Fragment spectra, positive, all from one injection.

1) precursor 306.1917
59.0498 8 C3H7O+
67.0546 8 C5H7+
69.0705 12 C5H9+
71.0495 5 C4H7O+
79.0545 7 C6H7+
86.0966 17
97.0650 36 C6H9O+
99.0442 7 C5H7O2+
101.0598 17 C5H9O2+
111.0805 17 C7H11O+ loss of C7H17NO5
113.0599 100 C6H9O2+ loss of C8H19NO4
120.0813 12
123.0807 10
289.1321 6
C14H28NO6+; most likely C14H24O6 as [M+NH4]+. No structure assigned. (p = 0.96). Retention 3.4 min.

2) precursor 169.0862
69.0338 5 C4H5O+ loss of C5H8O2
81.0702 33 C6H9+ loss of C3H4O3
85.0649 5 C5H9O+ loss of C4H4O2
107.0857 3
109.0651 100 C7H9O+ loss of C2H4O2
109.1020 5
111.0443 28 C6H7O2+ loss of C3H6O
123.0807 47
123.1171 4
127.0758 16 C7H11O2+ loss of C2H2O
128.0198 4
146.0304 4
151.0761 9 C9H11O2+ loss of H2O
169.0858 22 C9H13O3+ (precursor)
The ion is C9H13O3+. (p = 1.00). Retention 3.4 min.

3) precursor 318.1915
55.0548 9 C4H7+
59.0497 13 C3H7O+
95.0855 15 C7H11+
97.0650 92 C6H9O+
99.0442 100 C5H7O2+
99.0808 8 C6H11O+
101.0600 57 C5H9O2+
109.0650 9 C7H9O+
109.1014 10 C8H13+
113.0599 10 C6H9O2+
115.0757 62 C6H11O2+
123.0806 21
137.0966 14 C9H13O+ loss of C6H15NO5
157.0863 13 C8H13O3+ loss of C7H15NO3
The ion is C15H28NO6+. (p = 0.98). Retention 3.4 min.

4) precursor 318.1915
86.0966 17
95.0857 16 C7H11+
97.0650 100 C6H9O+
99.0443 45 C5H7O2+
99.0806 89 C6H11O+
101.0600 44 C5H9O2+
109.0650 18 C7H9O+
113.0598 24 C6H9O2+
115.0755 33 C6H11O2+
123.0807 29
125.0600 24 C7H9O2+ loss of C8H19NO4
125.0965 16 C8H13O+ loss of C7H15NO5
127.0755 14 C7H11O2+ loss of C8H17NO4
137.0962 13 C9H13O+ loss of C6H15NO5
C15H28NO6+; most likely C15H24O6 as [M+NH4]+. No structure assigned. (p = 0.93). Retention 3.4 min.

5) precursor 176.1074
72.0446 2
98.0033 2
103.0538 2
107.9489 2
117.0695 4 C9H9+ loss of C2H5NO
119.0854 5 C9H11+ loss of C2H3NO
120.0799 3
131.0496 64 C9H7O+ loss of C2H7N
131.0853 4 C10H11+ loss of CH3NO
132.0522 7
132.0811 3 C9H10N+ loss of C2H4O
159.1165 4
172.2205 2
176.1072 100 C11H14NO+ (precursor)
The ion is C11H14NO+. (p = 1.00). Retention 3.5 min.

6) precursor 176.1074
91.0549 2
103.0544 2 C8H7+ loss of C3H7NO
105.0699 2
117.0701 2 C9H9+ loss of C2H5NO
131.0496 58 C9H7O+ loss of C2H7N
131.0858 4 C10H11+ loss of CH3NO
159.0806 2
176.1073 100 C11H14NO+ (precursor)
The ion is C11H14NO+. (p = 1.00). Retention 3.5 min.

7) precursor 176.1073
86.0965 18
91.0541 38 C7H7+ loss of C4H7NO
94.0287 21 C5H4NO+ loss of C6H10
105.0701 26 C8H9+ loss of C3H5NO
119.0857 100 C9H11+ loss of C2H3NO
121.1012 27 C9H13+ loss of C2HNO
132.0526 34
133.1012 36 C10H13+ loss of HNCO
134.0963 23 C9H12N+ loss of C2H2O
136.0761 34 C8H10NO+ loss of C3H4
136.1121 28
137.0964 44 C9H13O+ loss of C2HN
159.0923 15
161.0959 62
The ion is C11H14NO+. (p = 0.98). Retention 3.5 min.

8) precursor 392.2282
55.0548 17 C4H7+
59.0497 16 C3H7O+
69.0704 15 C5H9+
95.0857 26 C7H11+
97.0650 100 C6H9O+
99.0441 72 C5H7O2+
101.0598 30 C5H9O2+
109.0649 22 C7H9O+
111.0808 24 C7H11O+
113.0598 61 C6H9O2+
115.0756 38 C6H11O2+
123.0808 41
149.0237 80 C8H5O3+
169.0860 17 C9H13O3+
C18H34NO8+; most likely C18H30O8 as [M+NH4]+. No structure assigned. (p = 0.91). Retention 3.5 min.
Possible structures for C18H30O8 [M+NH4]+ (probability): CC(OCC1CO1)C(OCC1CO1)C(OCC1CO1)C(C)OCC1CO1, p=0.19; CC1OC(C2OC(C)C3OC(C)(C)OC3C2O)C(O)C2OC(C)(C)OC12, p=0.08; C(OCC(COCC1CO1)C(COCC1CO1)COCC1CO1)C1CO1, p=0.05; something else, p=0.68

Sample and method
Organism or sample type: Homo sapiens
MS platform: Q Exactive
Study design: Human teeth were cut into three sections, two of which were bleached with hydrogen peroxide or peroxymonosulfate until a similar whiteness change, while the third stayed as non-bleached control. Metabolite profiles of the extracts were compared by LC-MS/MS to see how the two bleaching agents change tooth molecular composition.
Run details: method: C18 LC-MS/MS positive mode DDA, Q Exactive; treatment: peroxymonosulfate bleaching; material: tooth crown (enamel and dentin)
Study: phase 3 300 human teeth samples
